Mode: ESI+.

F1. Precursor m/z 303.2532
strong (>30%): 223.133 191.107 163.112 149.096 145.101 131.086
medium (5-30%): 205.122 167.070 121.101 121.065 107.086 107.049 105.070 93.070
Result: Main product ions: 163.112 C11H15O+, 149.096 C10H13O+, 131.086 C10H11+. Likely formula C17H34O4 ([M+H]+, ion C17H35O4+). Estimated probability 0.99. Retention 10.0 min.

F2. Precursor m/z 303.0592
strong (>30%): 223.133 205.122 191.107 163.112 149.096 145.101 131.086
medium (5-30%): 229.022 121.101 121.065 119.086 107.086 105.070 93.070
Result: Likely formula C13H19BrO3 ([M+H]+, ion C13H20BrO3+). Estimated probability 0.91. Retention 10.0 min.

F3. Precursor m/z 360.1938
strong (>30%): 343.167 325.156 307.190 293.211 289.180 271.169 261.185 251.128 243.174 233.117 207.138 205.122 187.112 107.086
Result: Peaks explained: 343.167 C18H28ClO4+, 325.156 C18H26ClO3+. Ion formula C18H31ClNO4+; adduct and structure open. Estimated probability 0.91. Retention 10.0 min.

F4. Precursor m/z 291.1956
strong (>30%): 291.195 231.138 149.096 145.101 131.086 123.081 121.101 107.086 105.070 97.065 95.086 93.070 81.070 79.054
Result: Ion formula C18H27O3+; adduct and structure open. Estimated probability 1.00. Retention 10.0 min.

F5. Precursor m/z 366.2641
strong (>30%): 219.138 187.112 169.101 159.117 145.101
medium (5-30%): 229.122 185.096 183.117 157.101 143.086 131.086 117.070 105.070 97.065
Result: Assigned ions: 219.138 C14H19O2+, 187.112 C13H15O+, 169.101 C13H13+, 159.117 C12H15+. Ion formula C21H36NO4+; adduct and structure open. Estimated probability 0.98. Retention 10.0 min.

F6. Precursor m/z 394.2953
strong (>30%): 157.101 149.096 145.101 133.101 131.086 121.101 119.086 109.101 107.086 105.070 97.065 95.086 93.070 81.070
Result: Assigned ions: 131.086 C10H11+, 107.086 C8H11+, 95.086 C7H11+, 93.070 C7H9+. Likely formula C23H36O4 ([M+NH4]+, ion C23H40NO4+). Estimated probability 0.81. Retention 10.0 min.

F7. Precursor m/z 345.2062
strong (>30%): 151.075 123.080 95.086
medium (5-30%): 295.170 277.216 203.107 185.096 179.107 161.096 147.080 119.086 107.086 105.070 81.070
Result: Ion formula C21H29O4+; adduct and structure open. Estimated probability 1.00. Retention 10.0 min.

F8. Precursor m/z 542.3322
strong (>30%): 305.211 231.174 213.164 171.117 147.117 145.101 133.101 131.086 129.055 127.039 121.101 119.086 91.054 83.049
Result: Assigned ions: 213.164 C16H21+, 147.117 C11H15+, 129.055 C6H9O3+, 83.049 C5H7O+. Likely formula C28H44O9 ([M+NH4]+, ion C28H48NO9+). Estimated probability 0.90. Retention 10.0 min.

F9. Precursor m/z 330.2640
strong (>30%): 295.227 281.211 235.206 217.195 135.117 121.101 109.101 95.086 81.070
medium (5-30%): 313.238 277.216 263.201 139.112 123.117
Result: Main product ions: 217.195 C16H25+, 135.117 C10H15+. Ion formula C18H36NO4+; adduct and structure open. Estimated probability 1.00. Retention 10.0 min.

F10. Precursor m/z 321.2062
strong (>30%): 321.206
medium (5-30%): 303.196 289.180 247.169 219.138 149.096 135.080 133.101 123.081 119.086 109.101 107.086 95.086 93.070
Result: Fragment formulas: 303.196 C19H27O3+, 289.180 C18H25O3+, 219.138 C14H19O2+, 149.096 C10H13O+, 135.080 C9H11O+, 107.086 C8H11+. Ion formula C19H29O4+; adduct and structure open. Estimated probability 1.00. Retention 10.0 min.

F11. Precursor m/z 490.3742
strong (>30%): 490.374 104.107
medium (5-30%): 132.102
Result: Fragment formulas: 132.102 C6H14NO2+, 104.107 C5H14NO+. Ion formula C26H52NO7+; adduct and structure open. Estimated probability 0.99. Retention 10.0 min.

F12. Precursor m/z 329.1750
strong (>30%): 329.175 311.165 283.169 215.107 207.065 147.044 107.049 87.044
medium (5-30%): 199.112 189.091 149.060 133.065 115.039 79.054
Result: Peaks explained: 311.165 C20H23O3+, 283.169 C19H23O2+, 215.107 C14H15O2+, 147.044 C9H7O2+, 107.049 C7H7O+, 87.044 C4H7O2+. Ion formula C20H25O4+; adduct and structure open. Estimated probability 1.00. Retention 10.0 min.

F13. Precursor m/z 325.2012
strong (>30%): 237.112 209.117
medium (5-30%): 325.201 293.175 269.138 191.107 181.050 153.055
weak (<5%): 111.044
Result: Fragment formulas: 293.175 C17H25O4+, 269.138 C14H21O5+, 237.112 C13H17O4+, 209.117 C12H17O3+, 181.050 C9H9O4+, 153.055 C8H9O3+. Tentative composition C18H29O5+. Estimated probability 0.84. Retention 10.0 min.

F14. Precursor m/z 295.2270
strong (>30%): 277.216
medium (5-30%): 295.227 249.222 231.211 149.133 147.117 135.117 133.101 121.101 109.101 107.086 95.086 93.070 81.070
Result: Main product ions: 277.216 C18H29O2+, 249.222 C17H29O+, 149.133 C11H17+, 109.101 C8H13+, 95.086 C7H11+, 81.070 C6H9+. Ion formula C18H31O3+; adduct and structure open. Estimated probability 1.00. May be an in-source fragment of F9. Retention 10.0 min.

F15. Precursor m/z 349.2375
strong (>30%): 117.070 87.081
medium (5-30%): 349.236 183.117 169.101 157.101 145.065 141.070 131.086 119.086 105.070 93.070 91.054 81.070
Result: Fragment formulas: 145.065 C10H9O+, 117.070 C9H9+, 91.054 C7H7+, 87.081 C5H11O+. Likely formula C21H32O4 ([M+H]+, ion C21H33O4+). Estimated probability 0.86. Retention 10.1 min.

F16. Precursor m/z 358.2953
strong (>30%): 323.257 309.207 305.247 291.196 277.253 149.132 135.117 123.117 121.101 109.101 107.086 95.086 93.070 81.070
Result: Peaks explained: 95.086 C7H11+, 81.070 C6H9+. Ion formula C20H40NO4+; adduct and structure open. Estimated probability 0.99. Retention 10.1 min.

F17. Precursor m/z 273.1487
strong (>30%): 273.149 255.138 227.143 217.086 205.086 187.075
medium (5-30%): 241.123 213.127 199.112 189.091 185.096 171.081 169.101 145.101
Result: Main product ions: 217.086 C13H13O3+, 205.086 C12H13O3+, 187.075 C12H11O2+. Ion formula C17H21O3+; adduct and structure open. Estimated probability 1.00. Retention 10.1 min.

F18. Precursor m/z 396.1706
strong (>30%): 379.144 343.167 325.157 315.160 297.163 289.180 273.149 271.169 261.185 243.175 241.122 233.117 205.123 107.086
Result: Peaks explained: 379.144 C18H29Cl2O4+, 297.163 C17H26ClO2+. Ion formula C18H32Cl2NO4+; adduct and structure open. Estimated probability 0.91. Retention 10.1 min.

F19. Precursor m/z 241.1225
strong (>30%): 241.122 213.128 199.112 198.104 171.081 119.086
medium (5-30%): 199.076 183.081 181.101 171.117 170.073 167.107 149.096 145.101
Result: Fragments: 213.128 C15H17O+, 199.112 C14H15O+, 171.081 C12H11O+. Ion formula C16H17O2+; adduct and structure open. Estimated probability 1.00. Retention 10.1 min.

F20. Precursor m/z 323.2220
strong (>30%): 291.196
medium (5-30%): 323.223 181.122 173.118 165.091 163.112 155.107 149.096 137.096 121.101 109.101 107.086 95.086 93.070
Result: Main product ions: 291.196 C18H27O3+, 149.096 C10H13O+, 137.096 C9H13O+, 109.101 C8H13+. Ion formula C19H31O4+; adduct and structure open. Estimated probability 1.00. Retention 10.1 min.

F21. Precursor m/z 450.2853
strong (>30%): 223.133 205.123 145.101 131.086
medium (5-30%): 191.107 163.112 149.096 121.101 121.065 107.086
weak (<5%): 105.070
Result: Peaks explained: 223.133 C13H19O3+, 205.123 C13H17O2+, 131.086 C10H11+. Ion formula C25H40NO6+; adduct and structure open. Estimated probability 1.00. Retention 10.1 min.

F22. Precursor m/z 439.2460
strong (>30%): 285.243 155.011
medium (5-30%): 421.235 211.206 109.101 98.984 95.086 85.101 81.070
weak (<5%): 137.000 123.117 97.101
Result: Ion formula C20H40O8P+; adduct and structure open. Estimated probability 0.97. Retention 10.1 min.

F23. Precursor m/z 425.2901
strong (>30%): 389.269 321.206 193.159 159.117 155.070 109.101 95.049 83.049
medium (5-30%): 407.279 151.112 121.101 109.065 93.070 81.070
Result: Fragments: 389.269 C24H37O4+, 321.206 C19H29O4+, 193.159 C13H21O+, 155.070 C8H11O3+, 109.101 C8H13+, 83.049 C5H7O+. Ion formula C24H41O6+; adduct and structure open. Estimated probability 1.00. Retention 10.1 min.

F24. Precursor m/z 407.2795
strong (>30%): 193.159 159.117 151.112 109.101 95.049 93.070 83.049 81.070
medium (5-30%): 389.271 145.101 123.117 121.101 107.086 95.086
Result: Peaks explained: 193.159 C13H21O+, 159.117 C12H15+, 109.101 C8H13+, 95.049 C6H7O+, 93.070 C7H9+, 83.049 C5H7O+. Ion formula C24H39O5+; adduct and structure open. Estimated probability 1.00. Retention 10.2 min.

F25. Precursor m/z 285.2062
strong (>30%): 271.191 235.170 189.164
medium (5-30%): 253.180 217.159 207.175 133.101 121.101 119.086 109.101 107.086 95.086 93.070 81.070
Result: Peaks explained: 271.191 C15H27O4+, 235.170 C15H23O2+. Likely formula C16H28O4 ([M+H]+, ion C16H29O4+). Estimated probability 0.90. Retention 10.2 min.

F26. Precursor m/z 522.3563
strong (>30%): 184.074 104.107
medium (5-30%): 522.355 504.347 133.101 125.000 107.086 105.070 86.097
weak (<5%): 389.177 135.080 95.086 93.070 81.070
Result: Main product ions: 184.074 C5H15NO4P+, 104.107 C5H14NO+. lysophosphatidylcholine; LPC 18:1; C26H52NO7P; [M+H]+. Retention 10.2 min.

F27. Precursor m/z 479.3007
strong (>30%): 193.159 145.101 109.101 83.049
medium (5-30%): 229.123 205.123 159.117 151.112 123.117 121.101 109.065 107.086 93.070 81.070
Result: Assigned ions: 193.159 C13H21O+, 159.117 C12H15+, 123.117 C9H15+, 109.101 C8H13+, 93.070 C7H9+, 83.049 C5H7O+. Ion formula C27H43O7+; adduct and structure open. Estimated probability 1.00. Retention 10.2 min.

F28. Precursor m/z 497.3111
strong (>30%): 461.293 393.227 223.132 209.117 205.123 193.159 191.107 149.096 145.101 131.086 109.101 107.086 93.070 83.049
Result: Fragments: 223.132 C13H19O3+, 131.086 C10H11+, 109.101 C8H13+. Ion formula C27H45O8+; adduct and structure open. Estimated probability 0.99. Retention 10.2 min.

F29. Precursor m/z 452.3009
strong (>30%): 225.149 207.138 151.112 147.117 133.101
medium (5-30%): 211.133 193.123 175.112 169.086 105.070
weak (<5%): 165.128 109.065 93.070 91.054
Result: Fragments: 225.149 C13H21O3+, 207.138 C13H19O2+, 151.112 C10H15O+, 147.117 C11H15+. Likely formula C25H38O6 ([M+NH4]+, ion C25H42NO6+). Class: Fatty Acyls. Estimated probability 0.99. Retention 10.2 min.

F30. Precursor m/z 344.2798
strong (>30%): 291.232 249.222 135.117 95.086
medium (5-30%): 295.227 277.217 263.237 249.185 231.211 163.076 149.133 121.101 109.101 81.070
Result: Main product ions: 291.232 C19H31O2+, 135.117 C10H15+. Ion formula C19H38NO4+; adduct and structure open. Estimated probability 1.00. Retention 10.3 min.

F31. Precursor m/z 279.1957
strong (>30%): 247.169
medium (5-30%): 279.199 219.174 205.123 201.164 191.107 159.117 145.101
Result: Main product ions: 247.169 C16H23O2+, 201.164 C15H21+. Ion formula C17H27O3+; adduct and structure open. Estimated probability 1.00. Retention 10.3 min.

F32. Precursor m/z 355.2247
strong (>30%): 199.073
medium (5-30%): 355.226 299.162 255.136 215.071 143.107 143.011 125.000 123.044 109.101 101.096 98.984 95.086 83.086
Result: Main product ions: 255.136 C10H24O5P+, 199.073 C6H16O5P+, 123.044 C7H7O2+, 101.096 C6H13O+, 98.984 H4O4P+, 83.086 C6H11+. Likely formula C16H35O6P ([M+H]+, ion C16H36O6P+). Class: Organic phosphoric acids and derivatives. Estimated probability 0.95. Retention 10.3 min.
Chance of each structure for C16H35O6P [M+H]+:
0.22 CCCCOCCOP(=O)(OCCCC)OCCOCCCC (in silico)
0.78 other

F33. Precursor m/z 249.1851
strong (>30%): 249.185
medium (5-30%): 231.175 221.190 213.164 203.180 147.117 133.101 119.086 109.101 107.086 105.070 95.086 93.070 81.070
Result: Assigned ions: 231.175 C16H23O+, 203.180 C15H23+, 147.117 C11H15+, 107.086 C8H11+, 95.086 C7H11+, 81.070 C6H9+. Ion formula C16H25O2+; adduct and structure open. Estimated probability 1.00. Possibly an in-source product of F30. Retention 10.3 min.

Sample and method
Source given for the study: Ocean Environmental Samples
Mass spectrometer: Q Exactive
Method: Q Exactive
Setting: ocean, CCE P2107 cruise
Title: 220420 CCEP2107JA EnvMetabOrbi
Keywords: Ocean
